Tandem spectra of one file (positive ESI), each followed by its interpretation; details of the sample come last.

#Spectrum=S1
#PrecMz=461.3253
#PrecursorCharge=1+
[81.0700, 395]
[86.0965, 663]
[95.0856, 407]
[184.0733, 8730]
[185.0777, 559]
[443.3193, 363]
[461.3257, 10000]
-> Unknown. RT = 13.8 min

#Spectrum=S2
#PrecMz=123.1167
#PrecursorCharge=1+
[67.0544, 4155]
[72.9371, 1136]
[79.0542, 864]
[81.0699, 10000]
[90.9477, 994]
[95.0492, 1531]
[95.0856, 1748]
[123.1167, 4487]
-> Ion formula C9H15+; adduct and structure open. (p = 1.00). RT = 13.8 min.
Peak assignments: 123.1167 precursor; 95.0856 C7H11+ (C2H4 lost); 81.0699 C6H9+ (C3H6 lost); 79.0542 C6H7+ (C3H8 lost); 67.0544 C5H7+ (C4H8 lost)

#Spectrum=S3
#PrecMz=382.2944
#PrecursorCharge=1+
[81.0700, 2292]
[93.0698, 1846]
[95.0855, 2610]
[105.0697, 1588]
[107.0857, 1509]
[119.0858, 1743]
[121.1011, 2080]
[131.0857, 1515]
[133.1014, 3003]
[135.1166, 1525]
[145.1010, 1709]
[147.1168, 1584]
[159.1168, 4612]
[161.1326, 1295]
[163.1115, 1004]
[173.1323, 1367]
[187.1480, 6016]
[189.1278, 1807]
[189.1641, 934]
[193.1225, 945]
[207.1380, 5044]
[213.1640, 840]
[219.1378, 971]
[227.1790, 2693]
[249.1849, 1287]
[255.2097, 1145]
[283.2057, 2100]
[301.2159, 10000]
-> Tentative composition C22H40NO4+. (p = 0.80). RT = 13.7 min.
Peak assignments: 301.2159 C20H29O2+ (C2H11NO2 lost); 283.2057 C20H27O+ (C2H13NO3 lost); 255.2097 C19H27+; 249.1849 C16H25O2+; 207.1380 C13H19O2+; 193.1225 C12H17O2+; 189.1641 C14H21+; 189.1278 C13H17O+; 187.1480 C14H19+; 173.1323 C13H17+; 163.1115 C11H15O+; 161.1326 C12H17+; 159.1168 C12H15+; 147.1168 C11H15+; 145.1010 C11H13+; 135.1166 C10H15+; 133.1014 C10H13+; 131.0857 C10H11+; 121.1011 C9H13+; 119.0858 C9H11+; 107.0857 C8H11+; 105.0697 C8H9+; 95.0855 C7H11+; 93.0698 C7H9+; 81.0700 C6H9+

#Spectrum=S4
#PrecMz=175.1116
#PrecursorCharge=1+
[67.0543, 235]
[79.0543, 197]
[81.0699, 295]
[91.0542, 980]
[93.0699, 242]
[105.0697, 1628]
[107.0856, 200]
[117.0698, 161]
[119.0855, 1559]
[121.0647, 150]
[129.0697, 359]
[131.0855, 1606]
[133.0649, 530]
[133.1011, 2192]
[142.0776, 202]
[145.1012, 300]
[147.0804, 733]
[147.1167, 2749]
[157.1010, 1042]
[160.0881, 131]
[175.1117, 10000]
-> Ion formula C12H15O+; adduct and structure open. (p = 1.00). RT = 13.7 min.
Peak assignments: 175.1117 precursor; 157.1010 C12H13+ (H2O lost); 147.1167 C11H15+ (CO lost); 147.0804 C10H11O+ (C2H4 lost); 145.1012 C11H13+ (CH2O lost); 133.1011 C10H13+ (C2H2O lost); 133.0649 C9H9O+ (C3H6 lost); 131.0855 C10H11+ (C2H4O lost); 129.0697 C10H9+ (C2H6O lost); 121.0647 C8H9O+ (C4H6 lost); 119.0855 C9H11+ (C3H4O lost); 117.0698 C9H9+ (C3H6O lost); 107.0856 C8H11+ (C4H4O lost); 105.0697 C8H9+ (C4H6O lost); 93.0699 C7H9+ (C5H6O lost); 91.0542 C7H7+ (C5H8O lost); 81.0699 C6H9+ (C6H6O lost); 79.0543 C6H7+ (C6H8O lost); 67.0543 C5H7+

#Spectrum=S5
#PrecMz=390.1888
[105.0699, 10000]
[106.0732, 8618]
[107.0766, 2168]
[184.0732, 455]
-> No confident match or formula. RT = 13.8 min

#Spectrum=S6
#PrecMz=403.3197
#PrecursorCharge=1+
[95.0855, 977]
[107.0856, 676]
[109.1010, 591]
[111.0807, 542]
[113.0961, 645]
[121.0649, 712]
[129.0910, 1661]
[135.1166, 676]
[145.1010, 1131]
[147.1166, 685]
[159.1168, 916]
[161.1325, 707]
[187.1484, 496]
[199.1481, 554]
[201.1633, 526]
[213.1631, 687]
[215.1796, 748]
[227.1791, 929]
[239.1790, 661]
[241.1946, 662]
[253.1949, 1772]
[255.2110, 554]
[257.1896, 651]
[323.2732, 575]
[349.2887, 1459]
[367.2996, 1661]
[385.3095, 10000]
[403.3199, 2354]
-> Ion formula C26H43O3+; adduct and structure open. Class: Steroids and steroid derivatives. (p = 1.00). RT = 13.7 min.
Peak assignments: 403.3199 precursor; 385.3095 C26H41O2+ (H2O lost); 367.2996 C26H39O+ (2 H2O lost); 349.2887 C26H37+ (3 H2O lost); 323.2732 C24H35+ (C2H8O3 lost); 257.1896 C18H25O+; 255.2110 C19H27+; 241.1946 C18H25+; 227.1791 C17H23+; 215.1796 C16H23+; 213.1631 C16H21+; 201.1633 C15H21+; 199.1481 C15H19+; 187.1484 C14H19+; 161.1325 C12H17+; 159.1168 C12H15+; 147.1166 C11H15+; 145.1010 C11H13+; 135.1166 C10H15+; 129.0910 C7H13O2+; 121.0649 C8H9O+; 113.0961 C7H13O+; 111.0807 C7H11O+; 109.1010 C8H13+; 107.0856 C8H11+; 95.0855 C7H11+

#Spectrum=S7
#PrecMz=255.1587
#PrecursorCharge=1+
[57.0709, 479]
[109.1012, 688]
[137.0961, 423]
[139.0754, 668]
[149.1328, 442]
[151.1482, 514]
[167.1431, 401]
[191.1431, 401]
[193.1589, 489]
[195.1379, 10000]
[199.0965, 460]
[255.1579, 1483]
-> Ion formula C14H23O4+; adduct and structure open. (p = 0.99). RT = 13.8 min.
Peak assignments: 255.1579 precursor; 199.0965 C10H15O4+ (C4H8 lost); 195.1379 C12H19O2+ (C2H4O2 lost); 193.1589 C13H21O+ (CH2O3 lost); 191.1431 C13H19O+ (CH2O2 + H2O lost); 167.1431 C11H19O+ (C3H4O3 lost); 151.1482 C11H19+; 149.1328 C11H17+; 139.0754 C8H11O2+; 137.0961 C9H13O+; 109.1012 C8H13+

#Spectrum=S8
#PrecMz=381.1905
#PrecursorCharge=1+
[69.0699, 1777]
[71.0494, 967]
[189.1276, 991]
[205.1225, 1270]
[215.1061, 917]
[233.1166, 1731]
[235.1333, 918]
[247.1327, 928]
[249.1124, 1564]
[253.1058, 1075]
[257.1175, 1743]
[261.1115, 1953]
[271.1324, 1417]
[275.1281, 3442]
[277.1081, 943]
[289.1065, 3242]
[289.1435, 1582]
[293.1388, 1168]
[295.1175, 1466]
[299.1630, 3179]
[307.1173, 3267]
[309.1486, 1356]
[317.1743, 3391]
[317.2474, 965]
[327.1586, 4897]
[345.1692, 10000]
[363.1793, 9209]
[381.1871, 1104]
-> Likely formula C20H28O7 ([M+H]+, ion C20H29O7+). (p = 0.97). RT = 13.8 min.
Peak assignments: 381.1871 precursor; 363.1793 C20H27O6+ (H2O lost); 345.1692 C20H25O5+ (2 H2O lost); 327.1586 C20H23O4+ (3 H2O lost); 317.1743 C19H25O4+ (CH2O2 + H2O lost); 309.1486 C20H21O3+ (H8O4 lost); 307.1173 C16H19O6+ (C4H10O lost); 299.1630 C19H23O3+ (CH6O4 lost); 295.1175 C15H19O6+ (C5H10O lost); 293.1388 C16H21O5+ (C4H8O2 lost); 289.1435 C17H21O4+ (C3H8O3 lost); 275.1281 C16H19O4+; 271.1324 C17H19O3+; 261.1115 C15H17O4+; 249.1124 C14H17O4+; 247.1327 C15H19O3+; 235.1333 C14H19O3+; 233.1166 C14H17O3+; 215.1061 C14H15O2+; 205.1225 C13H17O2+; 189.1276 C13H17O+; 71.0494 C4H7O+; 69.0699 C5H9+
Structure candidates for C20H28O7 [M+H]+, most likely first: CC(C)=CCC1(O)C(=O)C(C(=O)C(C)C)=C(O)C1(O)C(=O)C=CC(C)(C)O, p=32%; CC(C)=CC1OC(C)(C)C2CC3(O)C(=O)C(C(=O)C(C)C)=C(O)C3(O)C12O, p=4%; CC(C)=CC1C(=O)C2(O)C(O)=C(C(=O)C(C)C)C(=O)C2(O)CC1C(C)(C)O, p=3%; something else, p=61%

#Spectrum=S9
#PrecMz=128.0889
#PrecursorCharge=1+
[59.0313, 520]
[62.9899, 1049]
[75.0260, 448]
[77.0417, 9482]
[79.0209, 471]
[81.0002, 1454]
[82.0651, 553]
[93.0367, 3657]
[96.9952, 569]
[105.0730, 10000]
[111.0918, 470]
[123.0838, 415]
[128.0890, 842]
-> Unassigned. RT = 13.8 min

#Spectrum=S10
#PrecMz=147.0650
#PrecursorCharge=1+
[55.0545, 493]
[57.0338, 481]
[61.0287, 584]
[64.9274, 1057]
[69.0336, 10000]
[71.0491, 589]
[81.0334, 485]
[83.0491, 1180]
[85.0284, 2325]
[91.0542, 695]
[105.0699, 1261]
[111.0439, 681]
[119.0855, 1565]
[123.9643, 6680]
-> Ion formula C6H11O4+; adduct and structure open. (p = 1.00). RT = 13.8 min.
Peak assignments: 111.0439 C6H7O2+ (2 H2O lost); 85.0284 C4H5O2+ (C2H6O2 lost); 83.0491 C5H7O+ (CH2O2 + H2O lost); 81.0334 C5H5O+ (CH6O3 lost); 71.0491 C4H7O+ (C2H4O3 lost); 69.0336 C4H5O+ (C2H6O3 lost); 61.0287 C2H5O2+ (C4H6O2 lost); 57.0338 C3H5O+ (C3H6O3 lost); 55.0545 C4H7+ (C2H4O4 lost)
Structure candidates, most likely first: Isosorbide, OC1COC2C(O)COC12 as [M+H]+, p=21%; 1,5-anhydro-glucitol, OCC1OCC(O)C(O)C1O as [M+H-H2O]+, p=8%; Arabino-2-deoxyhexose, OCC1OC(O)CC(O)C1O as [M+H-H2O]+, p=7%; 2-[(1R)-1,2-dihydroxyethyl]oxolane-3,4-diol, OCC(O)C1OCC(O)C1O as [M+H-H2O]+, p=5%; 5-[(1R)-1,2-dihydroxyethyl]oxolane-2,4-diol, OCC(O)C1OC(O)CC1O as [M+H-H2O]+, p=3%; something else, p=56%

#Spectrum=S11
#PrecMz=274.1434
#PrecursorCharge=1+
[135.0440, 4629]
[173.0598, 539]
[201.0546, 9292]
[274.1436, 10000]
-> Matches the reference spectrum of Piperlonguminine. Formula C16H19NO3, ion [M+H]+, structure c12ccc(C=CC=CC(=O)NCC(C)C)cc1OCO2. (Organoheterocyclic compounds / Benzodioxoles). RT = 13.8 min.
Peak assignments: 274.1436 precursor; 201.0546 C12H9O3+ (*C(=O)C=CC=Cc1ccc2c(c1)OCO2); 173.0598 C11H9O2+ (*C=CC=Cc1ccc2c(c1)OCO2); 135.0440 C8H7O2+

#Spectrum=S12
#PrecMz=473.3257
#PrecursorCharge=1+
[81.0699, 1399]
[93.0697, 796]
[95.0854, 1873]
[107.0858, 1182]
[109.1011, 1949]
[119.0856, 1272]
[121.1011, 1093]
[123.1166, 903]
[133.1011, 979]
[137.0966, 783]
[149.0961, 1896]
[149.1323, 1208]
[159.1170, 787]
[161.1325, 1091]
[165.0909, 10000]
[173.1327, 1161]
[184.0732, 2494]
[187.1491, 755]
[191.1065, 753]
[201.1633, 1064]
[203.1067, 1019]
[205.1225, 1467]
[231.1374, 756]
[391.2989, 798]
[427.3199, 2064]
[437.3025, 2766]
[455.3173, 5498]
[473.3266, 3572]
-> Ion formula C29H45O5+; adduct and structure open. (p = 0.99). RT = 13.8 min.
Peak assignments: 473.3266 precursor; 427.3199 C28H43O3+ (CH2O2 lost); 391.2989 C28H39O+ (CH6O4 lost); 231.1374 C15H19O2+; 205.1225 C13H17O2+; 203.1067 C13H15O2+; 201.1633 C15H21+; 191.1065 C12H15O2+; 184.0732 C9H12O4+•; 173.1327 C13H17+; 165.0909 C10H13O2+; 161.1325 C12H17+; 159.1170 C12H15+; 149.1323 C11H17+; 149.0961 C10H13O+; 137.0966 C9H13O+; 133.1011 C10H13+; 123.1166 C9H15+; 121.1011 C9H13+; 119.0856 C9H11+; 109.1011 C8H13+; 107.0858 C8H11+; 95.0854 C7H11+; 93.0697 C7H9+; 81.0699 C6H9+

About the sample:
Organism or sample type: Homo sapiens
Extract: wet
Treatment: vegan diet
Material: stool
Method: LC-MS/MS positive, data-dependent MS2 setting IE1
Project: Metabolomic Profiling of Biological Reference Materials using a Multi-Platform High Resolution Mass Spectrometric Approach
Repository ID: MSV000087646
